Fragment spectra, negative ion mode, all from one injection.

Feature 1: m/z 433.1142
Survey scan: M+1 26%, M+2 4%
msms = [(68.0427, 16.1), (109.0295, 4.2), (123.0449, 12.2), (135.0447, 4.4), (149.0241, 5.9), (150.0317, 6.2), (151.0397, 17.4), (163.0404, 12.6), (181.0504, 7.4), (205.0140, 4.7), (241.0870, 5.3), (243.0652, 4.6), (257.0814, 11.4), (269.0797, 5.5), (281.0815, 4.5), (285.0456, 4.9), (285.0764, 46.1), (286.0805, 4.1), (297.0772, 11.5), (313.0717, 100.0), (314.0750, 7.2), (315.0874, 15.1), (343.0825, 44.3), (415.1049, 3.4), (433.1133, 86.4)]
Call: Likely formula C21H22O10 ([M-H]-, ion C21H21O10-). (p = 0.98). Eluted at 5.2 min. Collision energy 30.
Assigned peaks: 433.1133 C21H21O10- (precursor) | 343.0825 C18H15O7- (loss of C3H6O3) | 315.0874 C17H15O6- | 313.0717 C17H13O6- | 297.0772 C17H13O5- | 285.0764 C16H13O5- | 281.0815 C17H13O4- | 257.0814 C15H13O4- | 243.0652 C14H11O4- | 241.0870 C15H13O3- | 181.0504 C9H9O4- | 163.0404 C9H7O3- | 151.0397 C8H7O3- | 149.0241 C8H5O3- | 135.0447 C8H7O2- | 123.0449 C7H7O2- | 109.0295 C6H5O2-

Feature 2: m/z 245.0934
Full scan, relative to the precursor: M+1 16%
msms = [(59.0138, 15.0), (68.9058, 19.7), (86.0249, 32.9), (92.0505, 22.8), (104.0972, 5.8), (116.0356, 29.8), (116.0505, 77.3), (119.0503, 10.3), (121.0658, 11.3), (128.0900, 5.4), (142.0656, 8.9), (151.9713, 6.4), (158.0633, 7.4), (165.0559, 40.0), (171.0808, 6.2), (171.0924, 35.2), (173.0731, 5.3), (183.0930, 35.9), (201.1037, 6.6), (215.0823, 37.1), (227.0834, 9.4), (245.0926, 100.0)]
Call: Likely formula C13H14N2O3 ([M-H]-, ion C13H13N2O3-). (p = 0.95). Eluted at 5.3 min. Collision energy 30.
Assigned peaks: 245.0926 C13H13N2O3- (precursor) | 227.0834 C13H11N2O2- (loss of H2O) | 215.0823 C12H11N2O2- (loss of CH2O) | 201.1037 C12H13N2O- (loss of CO2) | 183.0930 C12H11N2- (loss of CH2O3) | 171.0924 C11H11N2- (loss of C2H2O3) | 171.0808 C12H11O- (loss of CH2N2O2) | 165.0559 C9H9O3- (loss of C4H4N2) | 142.0656 C10H8N- | 121.0658 C8H9O- | 119.0503 C8H7O- | 116.0505 C8H6N- | 116.0356 C4H6NO3- | 92.0505 C6H6N- | 86.0249 C3H4NO2- | 59.0138 C2H3O2-
Chance of each structure for C13H14N2O3 [M-H]-: 0.38 O=C(O)C1Cc2c([nH]c3ccccc23)C(CO)N1 | 0.06 O=C(O)C(Cc1c[nH]c2ccccc12)N=CCO | 0.56 other

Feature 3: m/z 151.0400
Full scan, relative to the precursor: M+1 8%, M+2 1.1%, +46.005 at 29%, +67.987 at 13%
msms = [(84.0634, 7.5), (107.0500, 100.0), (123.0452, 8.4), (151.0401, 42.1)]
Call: Likely formula C8H8O3 ([M-H]-, ion C8H7O3-). (p = 0.90). Eluted at 5.3 min. Collision energy 30.
Assigned peaks: 151.0401 C8H7O3- (precursor) | 123.0452 C7H7O2- (loss of CO) | 107.0500 C7H7O- (loss of CO2)
Chance of each structure for C8H8O3 [M-H]-: 0.07 4-hydroxyphenylacetic acid, O=C(O)Cc1ccc(O)cc1 | 0.06 3-Methylsalicylic acid, Cc1cccc(C(=O)O)c1O | 0.05 6-Methylsalicylic acid, Cc1cccc(O)c1C(=O)O | 0.82 other

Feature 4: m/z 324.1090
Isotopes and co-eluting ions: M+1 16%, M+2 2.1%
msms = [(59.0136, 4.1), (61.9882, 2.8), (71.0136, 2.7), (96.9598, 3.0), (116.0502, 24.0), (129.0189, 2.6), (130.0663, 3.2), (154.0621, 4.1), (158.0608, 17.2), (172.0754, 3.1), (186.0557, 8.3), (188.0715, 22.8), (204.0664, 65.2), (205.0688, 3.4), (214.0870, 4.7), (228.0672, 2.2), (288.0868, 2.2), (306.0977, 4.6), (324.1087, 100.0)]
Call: Likely formula C15H19NO7 ([M-H]-, ion C15H18NO7-). (p = 0.94). Eluted at 5.4 min. Collision energy 30.
Assigned peaks: 324.1087 C15H18NO7- (precursor) | 306.0977 C15H16NO6- (loss of H2O) | 214.0870 C13H12NO2- | 204.0664 C11H10NO3- | 188.0715 C11H10NO2- | 186.0557 C11H8NO2- | 158.0608 C10H8NO- | 130.0663 C9H8N- | 116.0502 C8H6N- | 71.0136 C3H3O2- | 59.0136 C2H3O2-
Chance of each structure for C15H19NO7 [M-H]-: 0.12 O=C(O)C(O)(Cc1c[nH]c2ccccc12)C(O)C(O)C(O)CO (in silico) | 0.88 other

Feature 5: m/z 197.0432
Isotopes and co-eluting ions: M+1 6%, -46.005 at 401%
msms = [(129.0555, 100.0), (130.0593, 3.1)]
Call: The ion is C7H10NaO5-. Another ion of the same compound would help confirm this. (p = 0.90). Eluted at 5.5 min. Collision energy 30.
Assigned peaks: 129.0555 C6H9O3- (loss of CHNaO2)

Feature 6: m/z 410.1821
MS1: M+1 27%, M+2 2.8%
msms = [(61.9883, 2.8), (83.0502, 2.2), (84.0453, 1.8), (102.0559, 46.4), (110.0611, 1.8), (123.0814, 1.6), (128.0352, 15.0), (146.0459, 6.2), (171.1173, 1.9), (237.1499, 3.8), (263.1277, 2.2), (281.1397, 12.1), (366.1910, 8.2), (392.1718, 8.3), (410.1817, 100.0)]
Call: The ion is C20H28NO8-. (p = 0.98). Eluted at 5.5 min. Collision energy 30.
Assigned peaks: 410.1817 C20H28NO8- (precursor) | 392.1718 C20H26NO7- (loss of H2O) | 366.1910 C19H28NO6- (loss of CO2) | 281.1397 C15H21O5- | 263.1277 C15H19O4- | 237.1499 C14H21O3- | 171.1173 C13H15- | 146.0459 C5H8NO4- | 128.0352 C5H6NO3- | 102.0559 C4H8NO2- | 83.0502 C5H7O-

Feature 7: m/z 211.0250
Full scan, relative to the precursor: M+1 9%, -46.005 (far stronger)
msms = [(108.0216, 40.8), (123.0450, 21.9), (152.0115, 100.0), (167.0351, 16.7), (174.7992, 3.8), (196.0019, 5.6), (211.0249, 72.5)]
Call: The ion is C9H7O6-. Likely class: Benzene and substituted derivatives. (p = 1.00). Eluted at 5.7 min. Collision energy 30.
Assigned peaks: 211.0249 C9H7O6- (precursor) | 167.0351 C8H7O4- (loss of CO2) | 152.0115 C7H4O4-• | 123.0450 C7H7O2- (loss of C2O4) | 108.0216 C6H4O2-•

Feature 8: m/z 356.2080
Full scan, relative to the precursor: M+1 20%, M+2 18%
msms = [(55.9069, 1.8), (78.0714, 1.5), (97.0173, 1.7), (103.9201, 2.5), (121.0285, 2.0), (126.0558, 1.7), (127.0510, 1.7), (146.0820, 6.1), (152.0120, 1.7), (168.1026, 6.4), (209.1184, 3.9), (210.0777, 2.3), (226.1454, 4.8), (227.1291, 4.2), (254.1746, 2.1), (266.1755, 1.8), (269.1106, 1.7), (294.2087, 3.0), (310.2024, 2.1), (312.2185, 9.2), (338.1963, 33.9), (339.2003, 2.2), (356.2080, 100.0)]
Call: The ion is C18H30NO6-. (p = 0.99). Eluted at 5.7 min. Collision energy 30.
Assigned peaks: 356.2080 C18H30NO6- (precursor) | 338.1963 C18H28NO5- (loss of H2O) | 312.2185 C17H30NO4- (loss of CO2) | 310.2024 C17H28NO4- (loss of CH2O2) | 266.1755 C15H24NO3- (loss of C3H6O3) | 227.1291 C12H19O4- | 226.1454 C12H20NO3- | 210.0777 C10H12NO4- | 209.1184 C12H17O3- | 168.1026 C9H14NO2- | 146.0820 C6H12NO3- | 126.0558 C6H8NO2- | 121.0285 C7H5O2-

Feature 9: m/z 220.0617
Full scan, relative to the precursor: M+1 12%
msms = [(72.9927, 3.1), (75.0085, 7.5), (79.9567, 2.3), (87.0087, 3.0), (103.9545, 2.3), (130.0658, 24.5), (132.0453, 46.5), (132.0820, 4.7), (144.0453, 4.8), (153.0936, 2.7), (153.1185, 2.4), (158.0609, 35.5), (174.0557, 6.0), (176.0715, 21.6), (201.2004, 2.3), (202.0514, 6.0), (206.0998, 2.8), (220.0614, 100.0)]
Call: The ion is C11H10NO4-. Likely class: Indoles and derivatives. (p = 1.00). Eluted at 5.8 min. Collision energy 30.
Assigned peaks: 220.0614 C11H10NO4- (precursor) | 202.0514 C11H8NO3- (loss of H2O) | 176.0715 C10H10NO2- (loss of CO2) | 174.0557 C10H8NO2- (loss of CH2O2) | 158.0609 C10H8NO- (loss of CH2O3) | 144.0453 C9H6NO- (loss of C2H4O3) | 132.0820 C9H10N- (loss of C2O4) | 132.0453 C8H6NO- (loss of C3H4O3) | 130.0658 C9H8N- (loss of C2H2O4) | 87.0087 C3H3O3- | 75.0085 C2H3O3- | 72.9927 C2HO3-

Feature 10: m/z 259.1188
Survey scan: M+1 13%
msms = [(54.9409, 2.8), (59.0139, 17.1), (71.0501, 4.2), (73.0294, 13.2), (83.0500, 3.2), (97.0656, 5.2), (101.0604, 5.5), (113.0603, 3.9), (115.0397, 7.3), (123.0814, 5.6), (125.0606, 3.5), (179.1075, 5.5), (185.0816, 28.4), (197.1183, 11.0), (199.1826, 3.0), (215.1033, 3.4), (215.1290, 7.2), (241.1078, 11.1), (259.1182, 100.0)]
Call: The ion is C12H19O6-. (p = 1.00). Eluted at 5.8 min. Collision energy 30.
Assigned peaks: 259.1182 C12H19O6- (precursor) | 241.1078 C12H17O5- (loss of H2O) | 215.1290 C11H19O4- (loss of CO2) | 197.1183 C11H17O3- (loss of CH2O3) | 185.0816 C9H13O4- (loss of C3H6O2) | 179.1075 C11H15O2- (loss of CH4O4) | 125.0606 C7H9O2- | 123.0814 C8H11O- | 115.0397 C5H7O3- | 113.0603 C6H9O2- | 101.0604 C5H9O2- | 97.0656 C6H9O- | 83.0500 C5H7O- | 73.0294 C3H5O2- | 71.0501 C4H7O- | 59.0139 C2H3O2-

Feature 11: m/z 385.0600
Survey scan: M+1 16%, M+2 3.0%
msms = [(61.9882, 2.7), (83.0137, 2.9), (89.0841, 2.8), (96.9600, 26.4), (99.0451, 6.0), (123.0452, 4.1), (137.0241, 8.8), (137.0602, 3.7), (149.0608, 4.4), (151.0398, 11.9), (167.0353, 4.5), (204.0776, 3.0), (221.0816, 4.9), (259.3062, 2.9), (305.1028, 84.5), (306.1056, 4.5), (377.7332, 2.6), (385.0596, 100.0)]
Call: Likely formula C16H18O9S ([M-H]-, ion C16H17O9S-). (p = 0.98). Eluted at 5.8 min. Collision energy 30.
Assigned peaks: 385.0596 C16H17O9S- (precursor) | 305.1028 C16H17O6- (loss of SO3) | 221.0816 C12H13O4- | 167.0353 C8H7O4- | 151.0398 C8H7O3- | 149.0608 C9H9O2- | 137.0602 C8H9O2- | 137.0241 C7H5O3- | 123.0452 C7H7O2- | 99.0451 C5H7O2- | 96.9600 HO4S-

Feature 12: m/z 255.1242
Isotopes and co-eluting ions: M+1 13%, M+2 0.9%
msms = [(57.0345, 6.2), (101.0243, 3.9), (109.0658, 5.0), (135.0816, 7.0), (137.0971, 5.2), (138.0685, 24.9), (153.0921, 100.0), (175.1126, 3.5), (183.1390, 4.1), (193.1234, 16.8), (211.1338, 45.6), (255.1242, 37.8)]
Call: Likely formula C13H20O5 ([M-H]-, ion C13H19O5-). (p = 0.99). Eluted at 5.8 min. Collision energy 30.
Assigned peaks: 255.1242 C13H19O5- (precursor) | 211.1338 C12H19O3- (loss of CO2) | 193.1234 C12H17O2- (loss of CH2O3) | 183.1390 C11H19O2- (loss of C2O3) | 153.0921 C9H13O2- | 138.0685 C8H10O2-• | 137.0971 C9H13O- | 135.0816 C9H11O- | 109.0658 C7H9O- | 57.0345 C3H5O-

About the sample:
Acquired on: Thermo Scientific Q Exactive Plus
Repository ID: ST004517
